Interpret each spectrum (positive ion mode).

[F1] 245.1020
peakList = {69.0338: (651, "C4H5O+"), 71.0494: (146, "C4H7O+"), 81.0338: (62, "C5H5O+"), 83.0493: (135, "C5H7O+"), 85.0286: (108, "C4H5O2+"), 99.0441: (1000, "C5H7O2+"), 111.0441: (90, "C6H7O2+"), 129.0546: (226, "C6H9O3+"), 181.0973: 227, 245.1017: (62, "precursor")}
Call: Best ion formula, uncertain: C11H17O6+. RT 28 s.

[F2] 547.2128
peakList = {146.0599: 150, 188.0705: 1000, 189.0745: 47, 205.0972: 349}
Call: Unknown. RT 53 s.

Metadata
Instrument: Q Exactive
Preparation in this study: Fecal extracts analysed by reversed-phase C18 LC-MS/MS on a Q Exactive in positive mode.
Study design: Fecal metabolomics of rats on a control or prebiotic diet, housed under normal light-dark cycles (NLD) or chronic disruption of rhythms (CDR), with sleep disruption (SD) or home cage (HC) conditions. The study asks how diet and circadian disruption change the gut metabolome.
This injection: run type: medium control
Data set: ONR Primary - Rat - fecal
Tags: ONR, Stool, metabolomics, sleep, GNPS
